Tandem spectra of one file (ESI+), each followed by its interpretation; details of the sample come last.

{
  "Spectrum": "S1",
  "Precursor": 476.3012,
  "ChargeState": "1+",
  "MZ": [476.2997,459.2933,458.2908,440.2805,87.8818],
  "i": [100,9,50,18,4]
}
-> Likely formula C27H41NO6 ([M+H]+, ion C27H42NO6+). Confidence 0.90. tR 4.4 min.
Assigned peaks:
- 476.2997 C27H42NO6+ (precursor)
- 458.2908 C27H40NO5+
- 440.2805 C27H38NO4+

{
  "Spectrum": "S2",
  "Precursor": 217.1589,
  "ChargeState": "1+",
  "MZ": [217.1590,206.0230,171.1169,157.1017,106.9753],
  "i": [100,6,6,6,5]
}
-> The ion is C15H21O+. Confidence 0.96. tR 4.6 min.
Assigned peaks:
- 217.1590 C15H21O+ (precursor)
- 171.1169 C13H15+
- 157.1017 C12H13+
Chance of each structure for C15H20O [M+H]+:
- 3,3-di(cyclopenta-1,3-dien-1-yl)pentan-1-ol, CCC(CCO)(C1=CC=CC1)C1=CC=CC1, p=4%
- 2-[4-[(E)-but-2-enyl]-2,3-dihydro-1H-inden-1-yl]ethanol, CC=CCc1cccc2c1CCC2CCO, p=3%
- 4-ethyl-1,7-dimethylspiro[2H-indene-3,1'-cyclopropane]-1-ol, CCc1ccc(C)c2c1C1(CC1)CC2(C)O, p=3%
- something else, p=90%

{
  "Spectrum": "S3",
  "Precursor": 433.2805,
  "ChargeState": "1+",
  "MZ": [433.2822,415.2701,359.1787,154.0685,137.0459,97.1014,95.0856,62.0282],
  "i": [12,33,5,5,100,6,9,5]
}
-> Best ion formula, uncertain: C23H37N4O4+. Confidence 0.66. tR 5.2 min.
Assigned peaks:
- 433.2822 C23H37N4O4+ (precursor)
- 415.2701 C23H35N4O3+
- 137.0459 C5H5N4O+
- 97.1014 C7H13+
- 95.0856 C7H11+

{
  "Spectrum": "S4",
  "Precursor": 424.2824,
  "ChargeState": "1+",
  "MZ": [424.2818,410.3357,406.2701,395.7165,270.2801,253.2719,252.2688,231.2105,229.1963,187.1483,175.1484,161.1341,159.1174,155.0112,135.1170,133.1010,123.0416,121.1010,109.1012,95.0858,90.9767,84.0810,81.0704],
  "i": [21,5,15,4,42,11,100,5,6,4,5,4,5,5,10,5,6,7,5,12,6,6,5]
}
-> Likely formula C20H42NO6P ([M+H]+, ion C20H43NO6P+). Likely class: Glycerophospholipids. Confidence 0.86. tR 6.0 min.
Assigned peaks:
- 424.2818 C20H43NO6P+ (precursor)
- 270.2801 C17H36NO+
- 252.2688 C17H34N+
- 231.2105 C17H27+
- 187.1483 C14H19+
- 175.1484 C13H19+
- 159.1174 C12H15+
- 155.0112 C3H8O5P+
- 135.1170 C10H15+
- 133.1010 C10H13+
- 121.1010 C9H13+
- 109.1012 C8H13+
- 95.0858 C7H11+
- 84.0810 C5H10N+
- 81.0704 C6H9+

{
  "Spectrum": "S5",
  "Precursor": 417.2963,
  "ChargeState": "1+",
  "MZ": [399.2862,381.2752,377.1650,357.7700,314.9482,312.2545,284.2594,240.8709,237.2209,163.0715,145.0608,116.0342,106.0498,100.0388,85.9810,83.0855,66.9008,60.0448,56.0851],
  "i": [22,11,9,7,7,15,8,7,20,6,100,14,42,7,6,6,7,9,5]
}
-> Likely formula C21H40N2O6 ([M+H]+, ion C21H41N2O6+). Likely class: Carboxylic acids and derivatives. Confidence 0.95. tR 6.0 min.
Assigned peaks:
- 399.2862 C21H39N2O5+
- 381.2752 C21H37N2O4+
- 284.2594 C17H34NO2+
- 237.2209 C16H29O+
- 163.0715 C5H11N2O4+
- 145.0608 C5H9N2O3+
- 116.0342 C4H6NO3+
- 106.0498 C3H8NO3+
- 100.0388 C4H6NO2+
- 83.0855 C6H11+
- 60.0448 C2H6NO+
Chance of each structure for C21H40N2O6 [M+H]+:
- CCCCCCCCCCCCCC(O)CC(=O)NCC(=O)NC(CO)C(=O)O (in silico), p=15%
- CC(C)CCCCCCCCCCC(O)CC(=O)NCC(=O)NC(CO)C(=O)O (in silico), p=6%
- something else, p=79%

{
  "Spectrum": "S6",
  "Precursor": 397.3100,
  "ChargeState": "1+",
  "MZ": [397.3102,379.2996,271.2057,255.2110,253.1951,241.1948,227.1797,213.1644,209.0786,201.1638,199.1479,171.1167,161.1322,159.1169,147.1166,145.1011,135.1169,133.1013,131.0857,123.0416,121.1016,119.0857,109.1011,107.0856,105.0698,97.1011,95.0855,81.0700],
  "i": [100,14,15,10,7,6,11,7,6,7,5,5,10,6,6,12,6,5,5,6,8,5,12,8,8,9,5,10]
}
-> The ion is C27H41O2+. Likely class: Steroids and steroid derivatives. Confidence 1.00. tR 6.8 min.
Assigned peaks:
- 397.3102 C27H41O2+ (precursor)
- 379.2996 C27H39O+
- 271.2057 C19H27O+
- 255.2110 C19H27+
- 253.1951 C19H25+
- 241.1948 C18H25+
- 227.1797 C17H23+
- 213.1644 C16H21+
- 201.1638 C15H21+
- 199.1479 C15H19+
- 171.1167 C13H15+
- 161.1322 C12H17+
- 159.1169 C12H15+
- 147.1166 C11H15+
- 145.1011 C11H13+
- 135.1169 C10H15+
- 133.1013 C10H13+
- 131.0857 C10H11+
- 121.1016 C9H13+
- 119.0857 C9H11+
- 109.1011 C8H13+
- 107.0856 C8H11+
- 105.0698 C8H9+
- 97.1011 C7H13+
- 95.0855 C7H11+
- 81.0700 C6H9+

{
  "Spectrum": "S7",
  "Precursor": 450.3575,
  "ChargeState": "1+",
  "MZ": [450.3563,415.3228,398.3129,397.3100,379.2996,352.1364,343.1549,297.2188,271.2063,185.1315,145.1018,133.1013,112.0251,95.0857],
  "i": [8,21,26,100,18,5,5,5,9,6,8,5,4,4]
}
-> Likely formula C27H44O4 ([M+NH4]+, ion C27H48NO4+). Likely class: Steroids and steroid derivatives. Confidence 0.97. tR 6.8 min.
Assigned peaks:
- 450.3563 C27H48NO4+ (precursor)
- 397.3100 C27H41O2+
- 379.2996 C27H39O+
- 145.1018 C11H13+
- 133.1013 C10H13+
- 95.0857 C7H11+
Chance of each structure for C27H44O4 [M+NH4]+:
- 3beta,7alpha-Dihydroxy-5-cholestenoate, CC(CCCC(C)C1CCC2C3C(O)C=C4CC(O)CCC4(C)C3CCC12C)C(=O)O, p=24%
- CC12CCC3C(C(CCCCCCCC(=O)O)CC4CC(=O)CCC43C)C1CCC2O, p=5%
- something else, p=71%

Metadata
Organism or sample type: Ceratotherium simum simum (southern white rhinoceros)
Acquired on: Q Exactive
This injection: method: C18 reverse phase, positive ESI, Q Exactive; sex: female; health: healthy; extract: methanol-water (1:1); latitude and longitude as deposited: 32.88 N, 117.23 W; material: feces; setting: zoo
Project: SD Zoo - Rhino fecal samples 2019
